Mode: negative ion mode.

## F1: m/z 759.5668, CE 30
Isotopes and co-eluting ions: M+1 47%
m/z=78.9578, I=362 | m/z=122.9842, I=18 | m/z=152.9951, I=32 | m/z=168.0423, I=354 C4H11NO4P- | m/z=255.2326, I=38 | m/z=256.2364, I=29 | m/z=391.2258, I=15 | m/z=672.4714, I=32 | m/z=685.5302, I=1000 C38H74N2O6P- loss of C3H6O2
Which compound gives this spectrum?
Likely formula C39H77N2O6P ([M+CH3COO]-, ion C41H80N2O8P-). Confidence 0.98. tR 4.1 min.

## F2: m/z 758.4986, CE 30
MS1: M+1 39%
m/z=78.9577, I=274 | m/z=96.9684, I=52 | m/z=134.9837, I=11 | m/z=152.9948, I=488 C3H6O5P- | m/z=218.2516, I=33 | m/z=253.2170, I=22 | m/z=255.2009, I=17 | m/z=255.2107, I=13 | m/z=255.2329, I=1000 C16H31O2- | m/z=255.2637, I=29 | m/z=279.2329, I=375 C18H31O2- | m/z=281.2494, I=100 C18H33O2- | m/z=391.2253, I=297 C19H36O6P- | m/z=409.2372, I=103 | m/z=415.2235, I=80 | m/z=417.2424, I=16 | m/z=671.4675, I=552 | m/z=758.5018, I=139 C40H73NO10P- (precursor)
Identity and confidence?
[M-H]- of PS 16:0_18:2, C40H74NO10P (rule-based lipid annotation). tR 4.1 min.

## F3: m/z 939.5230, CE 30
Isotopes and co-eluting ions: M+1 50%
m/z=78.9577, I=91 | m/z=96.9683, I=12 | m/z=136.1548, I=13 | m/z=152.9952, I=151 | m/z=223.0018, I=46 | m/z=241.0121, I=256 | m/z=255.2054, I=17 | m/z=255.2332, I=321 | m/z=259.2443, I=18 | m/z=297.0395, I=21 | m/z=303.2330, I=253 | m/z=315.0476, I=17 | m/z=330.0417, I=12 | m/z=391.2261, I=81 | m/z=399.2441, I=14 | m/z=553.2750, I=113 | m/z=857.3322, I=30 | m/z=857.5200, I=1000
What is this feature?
Unknown. tR 4.0 min.

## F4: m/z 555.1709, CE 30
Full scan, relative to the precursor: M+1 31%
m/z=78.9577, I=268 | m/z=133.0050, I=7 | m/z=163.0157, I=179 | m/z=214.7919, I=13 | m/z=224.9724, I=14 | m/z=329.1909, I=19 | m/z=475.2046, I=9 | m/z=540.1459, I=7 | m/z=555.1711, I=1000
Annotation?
No confident match or formula. tR 4.2 min.

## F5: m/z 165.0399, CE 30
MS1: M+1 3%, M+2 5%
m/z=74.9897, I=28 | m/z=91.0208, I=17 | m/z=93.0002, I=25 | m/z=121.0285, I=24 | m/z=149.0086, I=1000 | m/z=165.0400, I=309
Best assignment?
Not annotated. tR 4.1 min.

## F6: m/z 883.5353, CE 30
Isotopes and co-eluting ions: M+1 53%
m/z=78.9578, I=186 | m/z=96.9684, I=47 | m/z=152.9949, I=196 C3H6O5P- | m/z=223.0012, I=108 C6H8O7P- | m/z=241.0118, I=479 C6H10O8P- | m/z=259.0222, I=47 C6H12O9P- | m/z=259.2440, I=39 C19H31- | m/z=281.2487, I=686 C18H33O2- | m/z=297.0379, I=55 C9H14O9P- | m/z=303.2332, I=497 C20H31O2- | m/z=315.0480, I=31 C9H16O10P- | m/z=417.2420, I=150 C21H38O6P- | m/z=435.2511, I=13 | m/z=439.2256, I=19 | m/z=579.2950, I=132 C27H48O11P- | m/z=597.3072, I=40 | m/z=601.2785, I=28 C29H46O11P- | m/z=883.5356, I=1000 C47H80O13P- (precursor)
Annotation?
phosphatidylinositol; PI 18:1_20:4; C47H81O13P; [M-H]-. Double-bond positions are not determined. tR 4.0 min.

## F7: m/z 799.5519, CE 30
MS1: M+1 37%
m/z=152.9945, I=41 | m/z=227.2015, I=51 C14H27O2- | m/z=228.2046, I=21 | m/z=279.2332, I=210 C18H31O2- | m/z=281.2222, I=20 | m/z=281.2487, I=1000 C18H33O2- | m/z=303.2324, I=51 C20H31O2- | m/z=304.2371, I=53 | m/z=307.2230, I=14 | m/z=307.2339, I=18 | m/z=307.2644, I=941 C20H35O2- | m/z=309.2802, I=216 C20H37O2- | m/z=739.5099, I=64 | m/z=799.5505, I=407 C44H80O10P- (precursor)
What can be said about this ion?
Level 3: PG 18:1_20:2 | C44H81O10P | [M-H]-. Double-bond positions are not determined. tR 4.3 min.

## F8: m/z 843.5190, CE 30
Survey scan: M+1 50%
m/z=152.9946, I=67 | m/z=259.2430, I=81 C19H31- | m/z=279.2348, I=18 | m/z=285.2587, I=158 C21H33- | m/z=303.2331, I=1000 C20H31O2- | m/z=329.2034, I=19 | m/z=329.2487, I=746 C22H33O2- | m/z=381.7395, I=20 | m/z=843.5213, I=298 C48H76O10P- (precursor)
Annotation?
Head-group and chain ions give phosphatidylglycerol (or its isomer BMP): PG 20:4_22:5, C48H77O10P, [M-H]-. Double-bond positions are not determined. tR 3.7 min.

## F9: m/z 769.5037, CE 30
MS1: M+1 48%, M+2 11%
m/z=152.9948, I=20 | m/z=277.2177, I=23 | m/z=279.1597, I=11 | m/z=279.2329, I=1000 C18H31O2- | m/z=281.2488, I=26 | m/z=769.5037, I=134 C42H74O10P- (precursor)
What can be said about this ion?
Head-group and chain ions give phosphatidylglycerol (or its isomer BMP): PG 18:2_18:2, C42H75O10P, [M-H]-. tR 3.7 min.

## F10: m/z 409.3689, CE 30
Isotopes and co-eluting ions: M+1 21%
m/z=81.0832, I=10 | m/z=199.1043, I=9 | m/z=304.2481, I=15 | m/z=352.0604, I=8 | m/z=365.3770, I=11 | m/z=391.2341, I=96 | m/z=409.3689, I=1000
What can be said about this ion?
No annotation. tR 3.5 min.

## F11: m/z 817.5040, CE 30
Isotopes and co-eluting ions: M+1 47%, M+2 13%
m/z=152.9949, I=37 | m/z=205.1964, I=16 | m/z=259.2432, I=76 C19H31- | m/z=279.2331, I=63 C18H31O2- | m/z=303.2331, I=1000 C20H31O2- | m/z=303.3166, I=10 | m/z=327.2324, I=17 | m/z=531.2724, I=11 | m/z=817.5035, I=183 C46H74O10P- (precursor)
Best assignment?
PG 20:4_20:4, C46H75O10P, [M-H]-; phosphatidylglycerol (or its isomer BMP) by its class-specific fragments. tR 3.6 min.

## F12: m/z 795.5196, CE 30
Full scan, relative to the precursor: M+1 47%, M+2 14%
m/z=152.9948, I=43 | m/z=259.2433, I=44 C19H31- | m/z=279.2331, I=25 | m/z=281.2486, I=1000 C18H33O2- | m/z=303.2330, I=595 C20H31O2- | m/z=305.2507, I=17 | m/z=795.5199, I=311 C44H76O10P- (precursor)
Identity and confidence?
Head-group and chain ions give phosphatidylglycerol (or its isomer BMP): PG 18:1_20:4, C44H77O10P, [M-H]-. Double-bond positions are not determined. tR 3.9 min.

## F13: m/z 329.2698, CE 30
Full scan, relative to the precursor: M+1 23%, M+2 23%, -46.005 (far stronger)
m/z=141.0156, I=15 | m/z=246.9796, I=11 | m/z=283.2643, I=1000 C18H35O2- loss of CH2O2
Identity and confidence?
Ion formula C19H37O4-; adduct and structure open. Likely class: Fatty Acyls. Confidence 0.95. tR 3.1 min.

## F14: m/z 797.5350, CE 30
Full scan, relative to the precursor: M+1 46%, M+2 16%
m/z=152.9947, I=40 | m/z=279.2332, I=92 C18H31O2- | m/z=281.2486, I=1000 C18H33O2- | m/z=305.2487, I=925 C20H33O2- | m/z=307.2643, I=102 C20H35O2- | m/z=797.5352, I=369 C44H78O10P- (precursor)
What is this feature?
Lipid: PG 18:1_20:3 (C44H79O10P, [M-H]-). tR 4.1 min.

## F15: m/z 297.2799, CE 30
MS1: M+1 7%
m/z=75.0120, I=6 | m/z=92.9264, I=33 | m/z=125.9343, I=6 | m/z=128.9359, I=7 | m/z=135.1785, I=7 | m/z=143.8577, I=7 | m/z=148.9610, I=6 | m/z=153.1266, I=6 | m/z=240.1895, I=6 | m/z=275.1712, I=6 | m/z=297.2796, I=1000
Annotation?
No annotation. tR 3.4 min.

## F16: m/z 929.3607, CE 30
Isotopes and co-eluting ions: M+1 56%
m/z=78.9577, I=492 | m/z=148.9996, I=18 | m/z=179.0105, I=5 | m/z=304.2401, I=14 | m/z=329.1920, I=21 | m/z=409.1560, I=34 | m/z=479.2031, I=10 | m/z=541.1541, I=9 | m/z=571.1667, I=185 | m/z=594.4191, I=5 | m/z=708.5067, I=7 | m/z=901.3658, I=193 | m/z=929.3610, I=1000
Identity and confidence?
No confident match or formula. tR 3.3 min.

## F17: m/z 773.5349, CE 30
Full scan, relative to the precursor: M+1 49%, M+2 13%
m/z=152.9948, I=20 | m/z=281.2485, I=1000 C18H33O2- | m/z=773.5350, I=164 C42H78O10P- (precursor)
Best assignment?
Likely formula C42H79O10P ([M-H]-, ion C42H78O10P-). Confidence 0.93. tR 4.2 min.

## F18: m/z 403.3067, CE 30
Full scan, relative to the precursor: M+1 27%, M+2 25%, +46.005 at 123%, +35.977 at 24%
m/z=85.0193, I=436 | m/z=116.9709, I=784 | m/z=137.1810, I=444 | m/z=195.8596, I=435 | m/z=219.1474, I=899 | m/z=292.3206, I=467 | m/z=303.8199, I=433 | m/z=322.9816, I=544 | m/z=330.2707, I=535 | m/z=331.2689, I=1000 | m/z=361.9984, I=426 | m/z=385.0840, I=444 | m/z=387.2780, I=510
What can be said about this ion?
Not annotated. tR 3.2 min.

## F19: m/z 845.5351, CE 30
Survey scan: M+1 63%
m/z=78.9579, I=11 | m/z=93.9474, I=10 | m/z=152.9950, I=51 C3H6O5P- | m/z=259.2431, I=52 C19H31- | m/z=287.2752, I=28 | m/z=303.2036, I=16 | m/z=303.2331, I=847 C20H31O2- | m/z=331.2644, I=1000 C22H35O2- | m/z=332.2674, I=31 | m/z=771.5359, I=14 | m/z=845.5348, I=388 C48H78O10P- (precursor)
Which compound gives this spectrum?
Lipid: PG 20:4_22:4 (C48H79O10P, [M-H]-). Chain lengths come from the fragments; sn-positions and double-bond positions are open. tR 3.8 min.

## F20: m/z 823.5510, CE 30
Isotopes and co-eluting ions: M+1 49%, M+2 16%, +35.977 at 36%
m/z=152.9949, I=46 C3H6O5P- | m/z=279.2330, I=68 C18H31O2- | m/z=281.2487, I=1000 C18H33O2- | m/z=281.3205, I=10 | m/z=287.2756, I=18 | m/z=305.2491, I=12 | m/z=307.2643, I=13 | m/z=331.2644, I=710 C22H35O2- | m/z=333.2803, I=66 C22H37O2- | m/z=823.5504, I=299 C46H80O10P- (precursor)
What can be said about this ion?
Head-group and chain ions give phosphatidylglycerol (or its isomer BMP): PG 18:1_22:4, C46H81O10P, [M-H]-. tR 4.2 min.

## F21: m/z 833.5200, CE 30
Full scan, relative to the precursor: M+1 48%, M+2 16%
m/z=78.9578, I=130 | m/z=96.9683, I=35 | m/z=152.9949, I=144 C3H6O5P- | m/z=223.0009, I=82 C6H8O7P- | m/z=241.0118, I=364 C6H10O8P- | m/z=253.2173, I=56 C16H29O2- | m/z=255.2330, I=453 C16H31O2- | m/z=259.0225, I=30 C6H12O9P- | m/z=279.2330, I=463 C18H31O2- | m/z=281.2486, I=64 C18H33O2- | m/z=297.0378, I=41 C9H14O9P- | m/z=315.0493, I=18 | m/z=391.2261, I=92 C19H36O6P- | m/z=415.2251, I=31 C21H36O6P- | m/z=553.2784, I=73 C25H46O11P- | m/z=571.2869, I=15 | m/z=577.2791, I=31 C27H46O11P- | m/z=833.5205, I=1000 C43H78O13P- (precursor)
Identity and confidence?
[M-H]- of PI 16:0_18:2, C43H79O13P (rule-based lipid annotation). Double-bond positions are not determined. tR 4.0 min.

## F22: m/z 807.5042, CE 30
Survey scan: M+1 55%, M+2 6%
m/z=78.9577, I=261 | m/z=96.9682, I=89 | m/z=152.9947, I=217 | m/z=214.8555, I=92 | m/z=223.0007, I=135 C6H8O7P- | m/z=241.0116, I=518 C6H10O8P- | m/z=253.2173, I=737 C16H29O2- | m/z=255.2102, I=14 | m/z=255.2328, I=745 C16H31O2- | m/z=259.0233, I=27 | m/z=297.0374, I=65 C9H14O9P- | m/z=333.9641, I=13 | m/z=389.2091, I=90 C19H34O6P- | m/z=391.2267, I=100 C26H31O3- | m/z=551.2639, I=81 C25H44O11P- | m/z=553.2809, I=67 | m/z=650.8201, I=15 | m/z=807.5047, I=1000 C41H76O13P- (precursor)
Annotation?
phosphatidylinositol; PI 16:0_16:1; C41H77O13P; [M-H]-. Double-bond positions are not determined. tR 4.0 min.

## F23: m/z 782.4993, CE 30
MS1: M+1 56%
m/z=78.9579, I=263 | m/z=96.9686, I=22 | m/z=152.9948, I=517 C3H6O5P- | m/z=200.0585, I=19 | m/z=201.1044, I=18 | m/z=251.7385, I=19 | m/z=255.2330, I=1000 C16H31O2- | m/z=303.2320, I=154 C20H31O2- | m/z=304.2555, I=74 | m/z=349.0149, I=19 | m/z=391.2261, I=351 C19H36O6P- | m/z=409.2362, I=154 C19H38O7P- | m/z=439.2275, I=72 | m/z=596.0435, I=23 | m/z=695.4691, I=429 | m/z=708.0693, I=27 | m/z=782.4958, I=136 C42H73NO10P- (precursor)
Identity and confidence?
Lipid: PS 16:0_20:4 (C42H74NO10P, [M-H]-). tR 4.0 min.

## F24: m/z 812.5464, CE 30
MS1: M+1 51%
m/z=78.9576, I=32 | m/z=82.0560, I=15 | m/z=168.0421, I=53 C4H11NO4P- | m/z=214.7741, I=53 | m/z=224.0685, I=58 C7H15NO5P- | m/z=227.1754, I=11 | m/z=227.2015, I=514 C14H27O2- | m/z=251.2015, I=100 C16H27O2- | m/z=259.2436, I=64 C19H31- | m/z=279.2330, I=85 C18H31O2- | m/z=281.2493, I=47 C18H33O2- | m/z=282.2517, I=38 | m/z=303.2331, I=1000 C20H31O2- | m/z=319.2633, I=16 | m/z=320.2692, I=14 | m/z=452.2788, I=73 C21H43NO7P- | m/z=738.5100, I=592 | m/z=812.5476, I=28 C44H79NO10P- (precursor)
What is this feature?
Level 3: PC 14:0_20:4 | C42H76NO8P | [M+CH3COO]-. tR 4.3 min.

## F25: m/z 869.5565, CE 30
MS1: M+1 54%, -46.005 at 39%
m/z=78.9577, I=206 | m/z=96.9681, I=36 | m/z=210.9890, I=8 | m/z=223.0006, I=43 C6H8O7P- | m/z=241.0118, I=308 C6H10O8P- | m/z=251.1520, I=9 | m/z=259.2440, I=35 C19H31- | m/z=281.2495, I=8 | m/z=303.2327, I=318 C20H31O2- | m/z=329.2493, I=103 C22H33O2- | m/z=377.2455, I=118 C19H38O5P- | m/z=403.2619, I=360 C21H40O5P- | m/z=421.2729, I=12 | m/z=539.3041, I=14 | m/z=565.3124, I=73 | m/z=583.3260, I=28 C27H52O11P- | m/z=600.5658, I=10 | m/z=869.5563, I=1000 C47H82O12P- (precursor)
What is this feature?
Ion formula C47H82O12P-; adduct and structure open. Confidence 1.00. tR 4.2 min.

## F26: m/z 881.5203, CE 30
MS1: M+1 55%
m/z=78.9577, I=201 | m/z=96.9684, I=71 | m/z=97.9458, I=28 | m/z=152.9949, I=214 C3H6O5P- | m/z=219.1371, I=18 | m/z=223.0017, I=92 C6H8O7P- | m/z=241.0119, I=537 C6H10O8P- | m/z=259.0234, I=43 | m/z=259.2433, I=26 | m/z=279.2331, I=757 C18H31O2- | m/z=297.0395, I=58 C16H9O6- | m/z=303.2333, I=461 C20H31O2- | m/z=303.2734, I=17 | m/z=315.0505, I=40 C16H11O7- | m/z=415.2244, I=133 C21H36O6P- | m/z=577.2807, I=158 | m/z=595.2903, I=18 | m/z=881.5212, I=1000 C47H78O13P- (precursor)
What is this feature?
Head-group and chain ions give phosphatidylinositol: PI 18:2_20:4, C47H79O13P, [M-H]-. tR 3.7 min.

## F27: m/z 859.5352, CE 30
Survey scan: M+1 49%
m/z=78.9577, I=193 | m/z=96.9683, I=43 | m/z=152.9948, I=177 C3H6O5P- | m/z=214.8764, I=8 | m/z=223.0009, I=107 C6H8O7P- | m/z=241.0117, I=383 C6H10O8P- | m/z=259.0226, I=33 C6H12O9P- | m/z=279.2329, I=616 C18H31O2- | m/z=281.2486, I=652 C18H33O2- | m/z=297.0380, I=44 C9H14O9P- | m/z=315.0486, I=20 | m/z=415.2273, I=17 | m/z=417.2419, I=110 C21H38O6P- | m/z=435.2532, I=10 | m/z=577.2797, I=22 | m/z=579.2946, I=87 C27H48O11P- | m/z=597.3049, I=21 | m/z=859.5355, I=1000 C45H80O13P- (precursor)
Best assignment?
Head-group and chain ions give phosphatidylinositol: PI 18:1_18:2, C45H81O13P, [M-H]-. tR 4.1 min.

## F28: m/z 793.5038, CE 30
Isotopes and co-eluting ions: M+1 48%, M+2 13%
m/z=152.9949, I=40 C3H6O5P- | m/z=205.1959, I=13 | m/z=259.2433, I=48 C19H31- | m/z=279.2330, I=1000 C18H31O2- | m/z=279.3067, I=11 | m/z=303.2331, I=724 C20H31O2- | m/z=793.5043, I=333 C44H74O10P- (precursor)
Which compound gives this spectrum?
Level 3: PG 18:2_20:4 | C44H75O10P | [M-H]-. tR 3.6 min.

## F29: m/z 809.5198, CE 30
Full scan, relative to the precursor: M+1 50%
m/z=78.9578, I=123 | m/z=89.9454, I=33 | m/z=89.9526, I=12 | m/z=96.9683, I=35 | m/z=152.9949, I=143 C3H6O5P- | m/z=223.0010, I=84 C6H8O7P- | m/z=241.0118, I=340 C6H10O8P- | m/z=255.2330, I=1000 C16H31O2- | m/z=255.2970, I=12 | m/z=259.0226, I=30 | m/z=297.0377, I=44 C9H14O9P- | m/z=315.0490, I=16 | m/z=391.2258, I=138 C19H36O6P- | m/z=409.2374, I=11 | m/z=553.2791, I=123 C25H46O11P- | m/z=571.2878, I=25 | m/z=809.5200, I=938 C41H78O13P- (precursor)
Best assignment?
Level 3: PI 16:0_16:0 | C41H79O13P | [M-H]-. Branching and the place of the chain on the backbone are not determined. tR 4.3 min.

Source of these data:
Source: Homo sapiens
MS platform: Thermo Q Exactive HF hybrid Orbitrap
Genotype: wild type
Treatment: fatty acid supplementation
Material: iPSC-derived cardiomyocytes
Method: reversed phase C18, negative mode
Time: 12 days
Mass range: lowmz
Study: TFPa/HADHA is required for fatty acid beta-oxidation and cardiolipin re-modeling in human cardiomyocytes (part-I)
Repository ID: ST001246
